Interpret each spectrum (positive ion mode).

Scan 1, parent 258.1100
peaks = [(258.111,74,"C8H21NO6P+ precursor"),(185.076,42),(184.073,770),(166.062,70),(144.102,32),(143.011,30),(126.004,22),(125.000,1000,"C2H6O4P+ loss of C6H15NO2"),(124.040,28),(105.111,29),(104.108,568,"C5H14NO+ choline"),(98.985,117,"H4O4P+ loss of C8H17NO2"),(86.097,186,"C5H12N+ loss of C3H9O6P")]
What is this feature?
Neutral formula C8H20NO6P ([M+H]+); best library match Glycero-3-phosphocholine, SMILES P(=O)([O-])(OCC[N+](C)(C)C)OCC(O)CO. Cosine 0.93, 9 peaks. Elutes at 17 s.

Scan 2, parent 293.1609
peaks = [(275.150,48),(148.046,132),(147.123,70),(147.044,1000,"C7H5N3O+•"),(147.002,39),(129.115,61,"C5H13N4+ loss of C9H8O3"),(119.050,256,"C8H7O+ loss of C6H14N4O2")]
Identity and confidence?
Ion C14H21N4O3+, likely [M+H]+ of C14H20N4O3; structure open. Confidence 0.96. Elutes at 53 s.
Possible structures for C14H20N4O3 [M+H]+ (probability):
N=C(N)NCC(O)CCNC(=O)C=Cc1ccc(O)cc1 (0.14)
NC(N)=NCCC(O)CNC(=O)C=Cc1ccc(O)cc1 (0.04)
not listed (0.82)

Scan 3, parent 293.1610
peaks = [(293.158,55),(275.149,43),(216.102,22),(148.046,103),(147.126,23),(147.044,1000,"C9H7O2+ loss of C5H14N4O"),(129.113,30),(119.050,152,"C8H7O+ loss of C6H14N4O2"),(112.087,35),(91.056,21)]
What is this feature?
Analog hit: Coumaroyl agmatine | NC(N)=NCCCCNC(=O)C=Cc1ccc(O)cc1 | [M+H]+ | delta +15.9949 | +O. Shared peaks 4, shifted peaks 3. So [M+H]+ of C14H20N4O3. Most simply an extra oxygen (hydroxylated or oxidized form), position undetermined. The formula is firmer than the structure. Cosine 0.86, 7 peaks. Elutes at 95 s.

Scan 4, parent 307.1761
peaks = [(307.175,69,"C15H23N4O3+ precursor"),(251.091,30),(248.124,64),(178.058,126),(177.055,1000,"C10H9O3+ feruloyl acylium"),(149.058,43),(146.031,42),(145.028,569,"C9H5O2+ loss of C6H18N4O"),(131.130,37,"C5H15N4+ loss of C10H8O3"),(117.034,78,"C8H5O+ loss of C7H18N4O2"),(114.102,28)]
Which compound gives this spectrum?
Neutral formula C15H22N4O3 ([M+H]+); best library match Feruloyl agmatine, SMILES COc1cc(C=CC(=O)NCCCCN=C(N)N)ccc1O. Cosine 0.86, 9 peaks. Elutes at 193 s.

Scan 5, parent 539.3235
peaks = [(539.322,1000,"C30H43N4O5+ precursor"),(522.301,70),(393.289,248,"C23H39NO4+•"),(375.241,337,"C20H31N4O3+ loss of C10H12O2"),(360.224,75),(320.207,88),(319.202,402),(275.172,104,"C11H23N4O4+"),(248.127,289,"C12H16N4O2+•"),(229.201,128),(214.191,66),(204.102,80,"C12H14NO2+"),(200.176,68,"C10H22N3O+"),(191.069,495,"C9H9N3O2+•"),(155.117,120),(151.074,112),(148.048,61),(147.043,290,"C7H5N3O+•"),(129.138,293),(119.049,53,"C8H7O+"),(112.113,137,"C7H14N+")]
Annotation?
Ion C30H43N4O5+, likely [M+H]+ of C30H42N4O5; structure open. Confidence 0.98. Elutes at 201 s.
Possible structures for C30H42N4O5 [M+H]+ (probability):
COc1ccc(C=CC(=O)N2CCCCNCCCNC(c3ccc(O)cc3)CC(=O)NCCC2)cc1OC (in silico) (0.13)
not listed (0.87)

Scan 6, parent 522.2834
peaks = [(520.347,21),(350.268,67),(338.279,118),(337.274,442,"C21H37O3+ loss of C3H8NO6P"),(263.237,42,"C18H31O+"),(245.225,25),(185.074,50),(184.073,1000,"C9H12O4+•"),(173.020,57),(155.010,65,"C3H8O5P+"),(149.133,22),(137.136,22),(109.103,27),(106.051,24),(98.986,20),(88.042,35),(86.099,24)]
Which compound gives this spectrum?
Ion formula C24H45NO9P+; adduct and structure open. Confidence 0.99. Elutes at 402 s.

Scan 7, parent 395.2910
peaks = [(263.236,121),(245.228,39,"C18H29+ loss of C4H10N2O4"),(161.134,67,"C12H17+"),(149.135,41),(147.117,53,"C11H15+"),(137.131,41),(134.061,33),(133.102,64,"C10H13+"),(133.061,1000,"C4H9N2O3+"),(121.101,50,"C9H13+"),(116.034,180,"C4H6NO3+"),(109.102,136,"C8H13+"),(107.086,64,"C8H11+"),(98.027,30),(95.086,119,"C7H11+"),(93.070,39,"C7H9+"),(88.040,235,"C3H6NO2+"),(87.057,245,"C3H7N2O+"),(83.087,28),(81.072,72),(79.056,29),(74.024,105)]
Annotation?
FA 18:2 amide of asparagine, C22H38N2O4, [M+H]+ (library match). The chain is known only by its carbons and double bonds. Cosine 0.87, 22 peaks. Elutes at 435 s.

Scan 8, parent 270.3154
peaks = [(270.316,1000,"C18H40N+ precursor"),(85.102,111,"C6H13+ loss of C12H27N"),(71.086,43,"C5H11+ loss of C13H29N")]
Annotation?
Ion formula C18H40N+; adduct and structure open. Confidence 1.00. Elutes at 470 s.

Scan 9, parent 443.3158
peaks = [(443.316,669,"C28H43O4+ precursor"),(333.277,43),(314.281,29),(165.056,53,"C9H9O3+"),(155.010,32),(137.061,61),(136.074,51),(124.049,69),(123.044,1000,"C7H7O2+"),(111.044,83,"C6H7O2+"),(95.088,25)]
Annotation?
Ion C28H43O4+, likely [M+H]+ of C28H42O4; structure open. Class: Phenols. Confidence 0.98. Elutes at 472 s.
Possible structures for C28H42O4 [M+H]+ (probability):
5-[16-(3,5-dihydroxyphenyl)hexadecyl]benzene-1,3-diol, Oc1cc(O)cc(CCCCCCCCCCCCCCCCc2cc(O)cc(O)c2)c1 (in silico) (0.14)
not listed (0.86)

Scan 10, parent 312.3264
peaks = [(312.326,1000,"C20H42NO+ precursor"),(310.311,63),(242.281,23),(88.077,106,"C4H10NO+")]
Annotation?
Ion C20H42NO+, likely [M+H]+ of C20H41NO; structure open. Confidence 0.98. Elutes at 566 s.
Possible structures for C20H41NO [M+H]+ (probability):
N-hexadecylbutanamide, CCCCCCCCCCCCCCCCNC(=O)CCC (0.15)
N-hexadecyl-2-methylpropanamide, CCCCCCCCCCCCCCCCNC(=O)C(C)C (0.06)
4-hexadecylmorpholine, CCCCCCCCCCCCCCCCN1CCOCC1 (0.04)
not listed (0.75)

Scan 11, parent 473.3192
peaks = [(473.318,46,"C29H46O3P+ precursor"),(418.258,52),(417.255,204),(363.204,29),(362.197,269),(361.193,1000,"C21H30O3P+ loss of C8H16"),(306.134,88),(305.130,440,"C17H22O3P+ loss of C12H24"),(250.071,20),(249.068,154,"C13H14O3P+")]
Best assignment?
Ion C29H46O3P+, likely [M+H]+ of C29H45O3P; structure open. Confidence 0.94. Elutes at 588 s.
Possible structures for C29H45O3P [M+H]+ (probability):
CC(C)(C)c1ccc(OP(C)(=O)Oc2ccc(C(C)(C)C)cc2C(C)(C)C)c(C(C)(C)C)c1 (0.25)
bis(2,4-ditert-butylphenyl) methyl phosphite, COP(Oc1ccc(C(C)(C)C)cc1C(C)(C)C)Oc1ccc(C(C)(C)C)cc1C(C)(C)C (0.14)
Cc1cc(C(C)(C)C)c(OP(O)Oc2ccc(C(C)(C)C)cc2C(C)(C)C)c(C(C)(C)C)c1 (0.11)
not listed (0.50)

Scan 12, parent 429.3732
peaks = [(429.374,1000,"C29H49O2+ precursor"),(412.371,73,"C29H48O+•"),(411.364,174,"C29H47O+ loss of H2O"),(393.352,99,"C29H45+ loss of 2 H2O"),(353.327,39),(271.212,45),(229.160,41,"C16H21O+"),(187.145,45),(175.112,122,"C12H15O+"),(163.112,41,"C11H15O+"),(161.095,62),(160.121,39),(159.115,74),(157.101,53,"C12H13+"),(149.136,70),(149.097,68,"C10H13O+"),(145.101,49),(123.039,70),(121.099,36),(119.087,39),(109.102,65,"C8H13+"),(107.086,56,"C8H11+")]
Which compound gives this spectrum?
Ion formula C29H49O2+; adduct and structure open. Confidence 1.00. Elutes at 597 s.

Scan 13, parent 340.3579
peaks = [(340.358,1000,"C22H46NO+ precursor"),(338.342,55),(270.314,8),(130.126,7),(89.077,7),(88.077,119,"C4H10NO+"),(85.102,9,"C6H13+")]
Best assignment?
Ion C22H46NO+, likely [M+H]+ of C22H45NO; structure open. Confidence 0.99. Elutes at 602 s.
Possible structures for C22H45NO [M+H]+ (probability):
N-octadecylbutanamide, CCCCCCCCCCCCCCCCCCNC(=O)CCC (0.06)
2-methyl-N-octadecylpropanamide, CCCCCCCCCCCCCCCCCCNC(=O)C(C)C (0.04)
4-octadecylmorpholine, CCCCCCCCCCCCCCCCCCN1CCOCC1 (0.03)
not listed (0.87)

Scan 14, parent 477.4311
peaks = [(460.422,86),(459.422,185,"C31H55O2+ loss of H2O"),(137.059,42),(124.047,133),(123.044,1000,"C7H7O2+")]
What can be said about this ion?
Ion formula C31H57O3+; adduct and structure open. Confidence 0.99. Elutes at 606 s.

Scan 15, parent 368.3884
peaks = [(368.390,1000,"C24H50NO+ precursor"),(257.267,42),(256.264,133,"C16H34NO+ loss of C8H16"),(200.201,67,"C12H26NO+ loss of C12H24"),(172.166,47)]
What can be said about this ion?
Ion formula C24H50NO+; adduct and structure open. Confidence 0.99. Elutes at 619 s.
Possible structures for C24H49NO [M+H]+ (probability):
N-octylhexadecanamide, CCCCCCCCCCCCCCCC(=O)NCCCCCCCC (0.41)
N-dodecyldodecanamide, CCCCCCCCCCCCNC(=O)CCCCCCCCCCC (0.13)
not listed (0.46)

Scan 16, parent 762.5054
peaks = [(762.505,973,"C41H74NNaO8P+ precursor"),(759.472,61),(720.460,213),(719.460,495),(623.498,153),(622.490,475),(621.483,899),(600.509,190),(599.504,577),(439.223,88,"C21H37NaO6P+"),(263.240,78),(184.073,129,"C10H11NNaO+"),(182.016,62),(164.008,1000,"C2H8NNaO4P+"),(161.132,61),(145.998,67,"C2H6NNaO3P+"),(120.967,517)]
Which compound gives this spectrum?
Ion formula C41H74NNaO8P+; adduct and structure open. Confidence 0.95. Elutes at 646 s.

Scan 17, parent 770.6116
peaks = [(753.607,54),(752.600,111),(592.560,26),(591.550,86,"C42H71O+ loss of C2H13NO8"),(590.553,213,"C38H72NO3+ loss of C6H12O6"),(575.559,25),(574.552,61),(573.542,156),(572.541,400,"C38H70NO2+ loss of C6H14O7"),(561.542,43,"C41H69+"),(560.546,52),(442.327,24),(328.323,62,"C20H42NO2+"),(280.262,131),(264.263,34),(263.257,158),(262.254,1000,"C18H32N+"),(251.258,38),(250.254,96,"C17H32N+"),(245.228,40,"C18H29+"),(233.229,70),(149.133,29)]
Identity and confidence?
[M+H]+ of HexCer 38:2;O3, C44H83NO9. Confidence 0.99. Elutes at 663 s.

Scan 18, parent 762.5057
peaks = [(762.506,928,"C41H74NNaO8P+ precursor"),(721.461,41),(720.471,216,"C39H70NaO8P+•"),(719.464,514,"C39H69NaO8P+ loss of C2H5N"),(623.496,73),(622.490,346),(621.486,858,"C39H66NaO4+ loss of C2H8NO4P"),(601.511,45),(600.509,209),(599.504,534),(457.232,69),(439.222,113),(263.237,49),(226.953,29),(216.921,28),(184.074,58),(182.019,42,"C2H10NNaO5P+"),(165.012,39),(164.009,1000,"C2H8NNaO4P+"),(145.999,95,"C2H6NNaO3P+"),(138.978,30),(120.967,306)]
What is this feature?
Ion formula C41H74NNaO8P+; adduct and structure open. Confidence 0.95. Elutes at 788 s.

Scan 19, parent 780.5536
peaks = [(780.556,106,"C44H79NO8P+ precursor"),(185.076,56),(184.074,1000,"C5H15NO4P+")]
What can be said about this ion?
Ion C44H79NO8P+, likely [M+H]+ of C44H78NO8P; structure open. Confidence 0.95. Elutes at 788 s.

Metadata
Source given for the study: food metagenome
Instrument: maXis
Preparation in this study: Standard ethanol extraction; C18 reversed-phase UHPLC; Bruker maXis Impact QTOF, positive polarity LC-MS/MS.
Extract: ethanol
Method: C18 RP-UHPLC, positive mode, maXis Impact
Material: white wheat berry
Dataset: GFOP - Food - Plate11 grain nut
MassIVE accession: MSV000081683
